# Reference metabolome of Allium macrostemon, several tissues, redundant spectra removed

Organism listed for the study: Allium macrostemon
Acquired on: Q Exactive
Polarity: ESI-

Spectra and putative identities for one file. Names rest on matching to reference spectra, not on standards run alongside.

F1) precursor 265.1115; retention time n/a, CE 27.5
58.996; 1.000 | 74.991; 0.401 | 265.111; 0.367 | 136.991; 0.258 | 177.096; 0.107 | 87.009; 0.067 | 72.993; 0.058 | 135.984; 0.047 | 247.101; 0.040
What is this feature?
Likely formula C11H22O5S ([M-H]-, ion C11H21O5S-). Confidence 0.93.
Peak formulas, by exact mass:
265.111 C11H21O5S- precursor
247.101 C11H19O4S- (loss of H2O)
177.096 C8H17O2S- (loss of C3H4O3)
136.991 C3H5O4S-
87.009 C3H3O3-
74.991 C2H3OS-
72.993 C2HO3-
58.996 C2H3S-

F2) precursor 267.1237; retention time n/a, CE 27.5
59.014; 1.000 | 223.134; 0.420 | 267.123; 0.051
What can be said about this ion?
Likely formula C14H20O5 ([M-H]-, ion C14H19O5-). Confidence 0.98.
Peak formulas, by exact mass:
267.123 C14H19O5- precursor
223.134 C13H19O3- (loss of CO2)
59.014 C2H3O2-

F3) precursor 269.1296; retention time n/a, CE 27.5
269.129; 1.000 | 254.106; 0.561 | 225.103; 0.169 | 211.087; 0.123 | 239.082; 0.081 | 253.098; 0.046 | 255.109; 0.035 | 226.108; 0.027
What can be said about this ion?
Likely formula C16H18N2O2 ([M-H]-, ion C16H17N2O2-). Confidence 0.96.
Peak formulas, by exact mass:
269.129 C16H17N2O2- precursor
254.106 C15H14N2O2-•
253.098 C15H13N2O2- (loss of CH4)
239.082 C14H11N2O2- (loss of C2H6)
225.103 C14H13N2O- (loss of C2H4O)
211.087 C13H11N2O- (loss of C3H6O)
Possible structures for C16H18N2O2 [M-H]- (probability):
CC(C)C=c1c(=O)[nH]c(=Cc2ccccc2)c(=O)n1C (0.12)
CC(C)C=c1[nH]c(=O)c(=Cc2ccccc2)n(C)c1=O (0.07)
none of these (0.81)

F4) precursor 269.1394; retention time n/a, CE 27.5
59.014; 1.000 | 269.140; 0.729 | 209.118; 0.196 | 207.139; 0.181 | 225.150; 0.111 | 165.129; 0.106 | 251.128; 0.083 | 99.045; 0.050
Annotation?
Ion formula C14H21O5-; adduct and structure open. Confidence 1.00.
Peak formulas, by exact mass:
269.140 C14H21O5- precursor
251.128 C14H19O4- (loss of H2O)
225.150 C13H21O3- (loss of CO2)
209.118 C12H17O3- (loss of C2H4O2)
207.139 C13H19O2- (loss of CH2O3)
165.129 C11H17O-
99.045 C5H7O2-
59.014 C2H3O2-

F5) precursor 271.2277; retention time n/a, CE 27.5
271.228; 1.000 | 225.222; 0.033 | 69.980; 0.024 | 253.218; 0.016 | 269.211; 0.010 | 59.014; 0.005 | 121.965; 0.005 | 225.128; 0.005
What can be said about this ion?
Ion formula C16H31O3-; adduct and structure open. Likely class: Fatty Acyls. Confidence 1.00.
Peak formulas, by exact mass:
271.228 C16H31O3- precursor
253.218 C16H29O2- (loss of H2O)
225.222 C15H29O- (loss of CH2O2)
59.014 C2H3O2-

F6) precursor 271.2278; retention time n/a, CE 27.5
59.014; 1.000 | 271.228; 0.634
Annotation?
Ion formula C16H31O3-; adduct and structure open. Likely class: Fatty Acyls. Confidence 1.00.
Peak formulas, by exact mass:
271.228 C16H31O3- precursor
59.014 C2H3O2-

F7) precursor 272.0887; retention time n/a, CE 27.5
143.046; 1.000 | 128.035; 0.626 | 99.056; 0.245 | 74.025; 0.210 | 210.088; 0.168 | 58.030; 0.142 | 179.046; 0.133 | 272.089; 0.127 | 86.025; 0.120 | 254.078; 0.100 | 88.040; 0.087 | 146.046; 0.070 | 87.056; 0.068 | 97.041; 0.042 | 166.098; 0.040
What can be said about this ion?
Ion formula C10H14N3O6-; adduct and structure open. Likely class: Carboxylic acids and derivatives. Confidence 1.00.
Peak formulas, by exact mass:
272.089 C10H14N3O6- precursor
254.078 C10H12N3O5- (loss of H2O)
210.088 C9H12N3O3- (loss of CH2O3)
179.046 C8H7N2O3- (loss of C2H7NO3)
166.098 C8H12N3O-
146.046 C5H8NO4-
143.046 C5H7N2O3-
128.035 C5H6NO3-
99.056 C4H7N2O-
97.041 C4H5N2O-
88.040 C3H6NO2-
87.056 C3H7N2O-
86.025 C3H4NO2-
74.025 C2H4NO2-
58.030 C2H4NO-

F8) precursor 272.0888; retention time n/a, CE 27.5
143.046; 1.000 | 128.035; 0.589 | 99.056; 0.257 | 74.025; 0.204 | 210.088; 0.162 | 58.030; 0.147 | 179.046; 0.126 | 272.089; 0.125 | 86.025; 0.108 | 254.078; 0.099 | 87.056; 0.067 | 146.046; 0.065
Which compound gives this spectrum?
Ion formula C10H14N3O6-; adduct and structure open. Likely class: Carboxylic acids and derivatives. Confidence 1.00.
Peak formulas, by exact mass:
272.089 C10H14N3O6- precursor
254.078 C10H12N3O5- (loss of H2O)
210.088 C9H12N3O3- (loss of CH2O3)
179.046 C8H7N2O3- (loss of C2H7NO3)
146.046 C5H8NO4-
143.046 C5H7N2O3-
128.035 C5H6NO3-
99.056 C4H7N2O-
87.056 C3H7N2O-
86.025 C3H4NO2-
74.025 C2H4NO2-
58.030 C2H4NO-

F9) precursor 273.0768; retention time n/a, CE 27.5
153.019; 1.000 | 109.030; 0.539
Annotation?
Ion formula C15H13O5-; adduct and structure open. Likely class: Benzene and substituted derivatives. Confidence 1.00.
Peak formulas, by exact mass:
153.019 C7H5O4-
109.030 C6H5O2-

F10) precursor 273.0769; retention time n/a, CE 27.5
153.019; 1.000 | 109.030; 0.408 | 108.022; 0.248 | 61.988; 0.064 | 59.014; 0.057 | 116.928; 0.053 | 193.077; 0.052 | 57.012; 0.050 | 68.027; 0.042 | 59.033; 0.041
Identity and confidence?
Ion formula C15H13O5-; adduct and structure open. Likely class: Benzene and substituted derivatives. Confidence 1.00.
Peak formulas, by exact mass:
153.019 C7H5O4-
109.030 C6H5O2-
108.022 C6H4O2-•
59.014 C2H3O2-

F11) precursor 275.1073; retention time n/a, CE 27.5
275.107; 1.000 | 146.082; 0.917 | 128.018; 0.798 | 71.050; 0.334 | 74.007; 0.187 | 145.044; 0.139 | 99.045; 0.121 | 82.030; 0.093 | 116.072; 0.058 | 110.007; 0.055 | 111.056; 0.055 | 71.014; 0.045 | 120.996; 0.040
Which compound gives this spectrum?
Ion formula C11H19N2O4S-; adduct and structure open. Likely class: Carboxylic acids and derivatives. Confidence 1.00.
Peak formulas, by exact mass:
275.107 C11H19N2O4S- precursor
146.082 C6H12NO3-
145.044 C5H9N2OS-
128.018 C5H6NOS-
120.996 C3H5O3S-
116.072 C5H10NO2-
111.056 C5H7N2O-
110.007 C5H4NS-
99.045 C5H7O2-
82.030 C4H4NO-
74.007 C2H4NS-
71.050 C4H7O-
71.014 C3H3O2-

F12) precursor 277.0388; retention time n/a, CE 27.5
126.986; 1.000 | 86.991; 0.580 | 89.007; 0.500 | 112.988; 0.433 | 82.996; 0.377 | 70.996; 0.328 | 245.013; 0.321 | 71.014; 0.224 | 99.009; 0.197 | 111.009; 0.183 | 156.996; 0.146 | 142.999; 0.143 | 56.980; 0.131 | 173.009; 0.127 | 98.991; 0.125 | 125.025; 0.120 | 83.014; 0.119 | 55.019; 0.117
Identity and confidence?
Ion formula C10H13O7S-; adduct and structure open. Confidence 0.95.
Peak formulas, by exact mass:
245.013 C9H9O6S- (loss of CH4O)
173.009 C6H5O6-
156.996 C6H5O3S-
142.999 C5H3O5-
126.986 C5H3O2S-
125.025 C6H5O3-
112.988 C4HO4-
111.009 C5H3O3-
99.009 C4H3O3-
98.991 C4H3OS-
89.007 C3H5OS-
86.991 C3H3OS-
83.014 C4H3O2-
82.996 C4H3S-
71.014 C3H3O2-
70.996 C3H3S-
56.980 C2HS-
55.019 C3H3O-

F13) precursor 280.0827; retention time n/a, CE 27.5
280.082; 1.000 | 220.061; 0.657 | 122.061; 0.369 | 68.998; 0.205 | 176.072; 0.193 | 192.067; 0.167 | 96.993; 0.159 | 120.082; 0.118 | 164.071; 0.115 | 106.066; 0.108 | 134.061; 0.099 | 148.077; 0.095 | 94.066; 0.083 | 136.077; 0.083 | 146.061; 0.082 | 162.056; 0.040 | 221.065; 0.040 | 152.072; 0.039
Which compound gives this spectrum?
Tentative composition C13H14NO6-. Confidence 0.80.
Peak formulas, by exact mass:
280.082 C13H14NO6- precursor
220.061 C11H10NO4- (loss of C2H4O2)
192.067 C10H10NO3- (loss of C3H4O3)
176.072 C10H10NO2-
164.071 C9H10NO2-
162.056 C9H8NO2-
152.072 C8H10NO2-
148.077 C9H10NO-
146.061 C9H8NO-
136.077 C8H10NO-
134.061 C8H8NO-
122.061 C7H8NO-
120.082 C8H10N-
106.066 C7H8N-
96.993 C4HO3-
94.066 C6H8N-
68.998 C3HO2-

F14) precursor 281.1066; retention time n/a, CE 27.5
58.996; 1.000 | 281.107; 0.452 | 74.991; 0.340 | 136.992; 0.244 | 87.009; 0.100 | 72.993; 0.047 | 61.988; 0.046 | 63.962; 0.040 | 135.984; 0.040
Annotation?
Tentative composition C11H21O6S-. Confidence 0.51.
Peak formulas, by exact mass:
281.107 C11H21O6S- precursor
136.992 C3H5O4S-
87.009 C3H3O3-
74.991 C2H3OS-
72.993 C2HO3-
58.996 C2H3S-

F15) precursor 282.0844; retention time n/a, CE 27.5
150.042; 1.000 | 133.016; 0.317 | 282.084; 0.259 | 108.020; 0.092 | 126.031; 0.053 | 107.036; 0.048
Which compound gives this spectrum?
Neutral formula C10H13N5O5 ([M-H]-); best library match Guanosine, SMILES N=c1nc(O)c2ncn(C3OC(CO)C(O)C3O)c2[nH]1. Compound class: Nucleosides, nucleotides, and analogues > Purine nucleosides.
Peak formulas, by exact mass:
282.084 C10H12N5O5- precursor
150.042 C5H4N5O- (*n1cnc2c(O)nc(=N)[nH]c21)
126.031 C4H4N3O2-
108.020 C4H2N3O-
107.036 C4H3N4-

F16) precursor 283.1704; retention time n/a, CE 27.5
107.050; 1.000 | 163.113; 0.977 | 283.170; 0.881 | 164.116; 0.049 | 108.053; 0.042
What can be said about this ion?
Likely formula C19H24O2 ([M-H]-, ion C19H23O2-). Likely class: Benzene and substituted derivatives. Confidence 0.99.
Peak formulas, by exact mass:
283.170 C19H23O2- precursor
163.113 C11H15O-
107.050 C7H7O-
Possible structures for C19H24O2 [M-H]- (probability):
Cc1ccc(O)c(Cc2cc(C)cc(C(C)(C)C)c2O)c1 (0.47)
none of these (0.53)

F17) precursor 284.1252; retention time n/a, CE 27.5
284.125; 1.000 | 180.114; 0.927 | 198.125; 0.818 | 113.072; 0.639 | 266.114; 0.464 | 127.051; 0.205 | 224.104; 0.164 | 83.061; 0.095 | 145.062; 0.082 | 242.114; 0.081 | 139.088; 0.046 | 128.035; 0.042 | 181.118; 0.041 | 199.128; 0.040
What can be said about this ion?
Ion formula C12H18N3O5-; adduct and structure open. Likely class: Carboxylic acids and derivatives. Confidence 1.00.
Peak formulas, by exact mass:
284.125 C12H18N3O5- precursor
266.114 C12H16N3O4- (loss of H2O)
242.114 C10H16N3O4- (loss of C2H2O)
224.104 C10H14N3O3- (loss of C2H4O2)
198.125 C9H16N3O2- (loss of C3H2O3)
180.114 C9H14N3O-
145.062 C5H9N2O3-
139.088 C7H11N2O-
128.035 C5H6NO3-
127.051 C5H7N2O2-
113.072 C5H9N2O-
83.061 C4H7N2-

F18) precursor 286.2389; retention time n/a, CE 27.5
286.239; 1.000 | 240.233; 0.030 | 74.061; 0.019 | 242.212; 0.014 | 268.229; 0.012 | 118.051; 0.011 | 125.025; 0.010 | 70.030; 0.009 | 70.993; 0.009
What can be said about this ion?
Ion formula C16H32NO3-; adduct and structure open. Confidence 1.00.
Peak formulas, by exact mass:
286.239 C16H32NO3- precursor
268.229 C16H30NO2- (loss of H2O)
242.212 C14H28NO2- (loss of C2H4O)
240.233 C15H30NO- (loss of CH2O2)
118.051 C4H8NO3-
74.061 C3H8NO-
70.030 C3H4NO-

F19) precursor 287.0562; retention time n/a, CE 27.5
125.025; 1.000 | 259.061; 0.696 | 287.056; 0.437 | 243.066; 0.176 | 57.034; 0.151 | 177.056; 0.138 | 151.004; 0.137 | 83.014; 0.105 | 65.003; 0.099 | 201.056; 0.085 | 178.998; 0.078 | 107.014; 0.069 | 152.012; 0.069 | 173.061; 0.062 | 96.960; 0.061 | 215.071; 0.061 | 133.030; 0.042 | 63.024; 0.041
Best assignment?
Dihydrokaempferol, C15H12O6, [M-H]-, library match (level 2). SMILES O=C1c2c(O)cc(O)cc2OC(c2ccc(O)cc2)C1O Could also be Maesopsin (O=C1c2c(O)cc(O)cc2OC1(O)Cc1ccc(O)cc1). Belongs to Flavonoids.
Peak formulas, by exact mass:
287.056 C15H11O6- precursor
259.061 C14H11O5- (loss of CO)
243.066 C14H11O4- (loss of CO2)
215.071 C13H11O3- (loss of C2O3)
201.056 C12H9O3- (loss of C3H2O3)
173.061 C11H9O2-
133.030 C8H5O2-
125.025 C6H5O3-
83.014 C4H3O2-
65.003 C4HO-
63.024 C5H3-
57.034 C3H5O-

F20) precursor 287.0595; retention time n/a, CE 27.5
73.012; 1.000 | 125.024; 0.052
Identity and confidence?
Tentative composition C12H15O6S-. Confidence 0.51.
Peak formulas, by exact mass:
125.024 C6H5O3-
73.012 C3H5S-

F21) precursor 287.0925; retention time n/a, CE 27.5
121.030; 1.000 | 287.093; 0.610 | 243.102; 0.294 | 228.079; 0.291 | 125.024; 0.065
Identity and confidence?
Likely formula C16H16O5 ([M-H]-, ion C16H15O5-). Likely class: Stilbenes. Confidence 1.00.
Peak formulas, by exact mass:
287.093 C16H15O5- precursor
243.102 C15H15O3- (loss of CO2)
228.079 C14H12O3-•
125.024 C6H5O3-
121.030 C7H5O2-

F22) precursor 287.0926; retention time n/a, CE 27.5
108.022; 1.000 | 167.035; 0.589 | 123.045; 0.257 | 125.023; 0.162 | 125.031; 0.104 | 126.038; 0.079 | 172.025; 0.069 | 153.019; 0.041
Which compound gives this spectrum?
Likely formula C16H16O5 ([M-H]-, ion C16H15O5-). Confidence 0.99.
Peak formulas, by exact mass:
167.035 C8H7O4-
153.019 C7H5O4-
123.045 C7H7O2-
108.022 C6H4O2-•

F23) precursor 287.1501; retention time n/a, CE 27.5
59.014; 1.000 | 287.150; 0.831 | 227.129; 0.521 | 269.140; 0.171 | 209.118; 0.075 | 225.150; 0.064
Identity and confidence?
Ion formula C14H23O6-; adduct and structure open. Confidence 1.00.
Peak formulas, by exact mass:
287.150 C14H23O6- precursor
269.140 C14H21O5- (loss of H2O)
227.129 C12H19O4- (loss of C2H4O2)
225.150 C13H21O3- (loss of CH2O3)
209.118 C12H17O3- (loss of C2H6O3)
59.014 C2H3O2-

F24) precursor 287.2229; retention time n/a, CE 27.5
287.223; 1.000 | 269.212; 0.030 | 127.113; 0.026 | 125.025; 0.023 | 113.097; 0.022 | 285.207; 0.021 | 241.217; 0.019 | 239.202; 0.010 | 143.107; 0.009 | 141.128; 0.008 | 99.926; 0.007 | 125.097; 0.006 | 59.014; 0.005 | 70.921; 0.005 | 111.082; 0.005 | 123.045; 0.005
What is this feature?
Ion formula C16H31O4-; adduct and structure open. Likely class: Fatty Acyls. Confidence 1.00.
Peak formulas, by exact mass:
287.223 C16H31O4- precursor
269.212 C16H29O3- (loss of H2O)
241.217 C15H29O2- (loss of CH2O2)
239.202 C15H27O2- (loss of CH4O2)
143.107 C8H15O2-
141.128 C9H17O-
127.113 C8H15O-
125.097 C8H13O-
123.045 C7H7O2-
113.097 C7H13O-
111.082 C7H11O-
59.014 C2H3O2-

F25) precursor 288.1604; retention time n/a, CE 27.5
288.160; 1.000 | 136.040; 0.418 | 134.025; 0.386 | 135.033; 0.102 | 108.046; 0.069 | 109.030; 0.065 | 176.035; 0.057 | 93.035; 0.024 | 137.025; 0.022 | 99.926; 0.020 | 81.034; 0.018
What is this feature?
Likely formula C17H23NO3 ([M-H]-, ion C17H22NO3-). Confidence 0.97.
Peak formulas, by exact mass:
288.160 C17H22NO3- precursor
176.035 C9H6NO3-
137.025 C7H5O3-
136.040 C7H6NO2-
135.033 C7H5NO2-•
134.025 C7H4NO2-
109.030 C6H5O2-
108.046 C6H6NO-
93.035 C6H5O-
81.034 C5H5O-

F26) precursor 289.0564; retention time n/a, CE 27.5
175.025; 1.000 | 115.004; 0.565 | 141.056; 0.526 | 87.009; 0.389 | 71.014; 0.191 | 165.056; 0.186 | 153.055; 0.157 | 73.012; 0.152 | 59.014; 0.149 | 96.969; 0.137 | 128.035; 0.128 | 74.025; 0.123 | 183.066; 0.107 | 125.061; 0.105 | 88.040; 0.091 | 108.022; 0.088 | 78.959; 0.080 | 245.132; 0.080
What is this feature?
Likely formula C11H14O9 ([M-H]-, ion C11H13O9-). Confidence 0.82.
Peak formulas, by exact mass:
183.066 C9H11O4-
175.025 C6H7O6-
165.056 C9H9O3-
153.055 C8H9O3-
141.056 C7H9O3-
125.061 C7H9O2-
115.004 C4H3O4-
87.009 C3H3O3-
71.014 C3H3O2-
59.014 C2H3O2-
Possible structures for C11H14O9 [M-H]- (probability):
COC(=O)CCC(=O)OCC(O)C1OC(=O)C(O)=C1O (0.37)
O=C(O)CCCC(=O)OC1=C(O)C(=O)OC1C(O)CO (0.11)
none of these (0.52)

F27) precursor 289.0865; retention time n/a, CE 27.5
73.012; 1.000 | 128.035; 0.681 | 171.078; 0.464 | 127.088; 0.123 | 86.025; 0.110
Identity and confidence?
Glutamyl-S-allylcysteine, C11H18N2O5S, [M-H]-, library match (level 2). SMILES C=CCSCC(NC(=O)CCC(N)C(=O)O)C(=O)O. Compound class: Organic acids and derivatives / Carboxylic acids and derivatives.
Peak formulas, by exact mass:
171.078 C7H11N2O3-
128.035 C5H6NO3- (*C(=O)CCC(N)C(=O)O)
127.088 C6H11N2O-
86.025 C3H4NO2-
73.012 C3H5S-

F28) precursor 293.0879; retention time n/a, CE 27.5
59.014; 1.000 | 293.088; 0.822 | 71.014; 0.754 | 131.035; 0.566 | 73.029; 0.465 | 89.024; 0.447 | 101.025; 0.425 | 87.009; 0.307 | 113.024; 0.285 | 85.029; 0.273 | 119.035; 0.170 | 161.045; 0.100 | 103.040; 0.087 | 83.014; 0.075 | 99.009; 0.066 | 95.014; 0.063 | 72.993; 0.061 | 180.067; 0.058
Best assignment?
Likely formula C11H18O9 ([M-H]-, ion C11H17O9-). Likely class: Organooxygen compounds. Confidence 0.89.
Peak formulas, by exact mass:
293.088 C11H17O9- precursor
161.045 C6H9O5-
131.035 C5H7O4-
119.035 C4H7O4-
113.024 C5H5O3-
103.040 C4H7O3-
101.025 C4H5O3-
99.009 C4H3O3-
95.014 C5H3O2-
89.024 C3H5O3-
87.009 C3H3O3-
85.029 C4H5O2-
83.014 C4H3O2-
73.029 C3H5O2-
72.993 C2HO3-
71.014 C3H3O2-
59.014 C2H3O2-

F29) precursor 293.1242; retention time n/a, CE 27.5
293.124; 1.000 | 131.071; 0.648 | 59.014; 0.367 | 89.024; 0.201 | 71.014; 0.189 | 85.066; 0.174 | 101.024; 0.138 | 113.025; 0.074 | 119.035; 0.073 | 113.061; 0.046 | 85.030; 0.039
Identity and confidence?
Likely formula C12H22O8 ([M-H]-, ion C12H21O8-). Confidence 0.99.
Peak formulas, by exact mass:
293.124 C12H21O8- precursor
131.071 C6H11O3-
119.035 C4H7O4-
113.061 C6H9O2-
113.025 C5H5O3-
101.024 C4H5O3-
89.024 C3H5O3-
85.066 C5H9O-
85.030 C4H5O2-
71.014 C3H3O2-
59.014 C2H3O2-
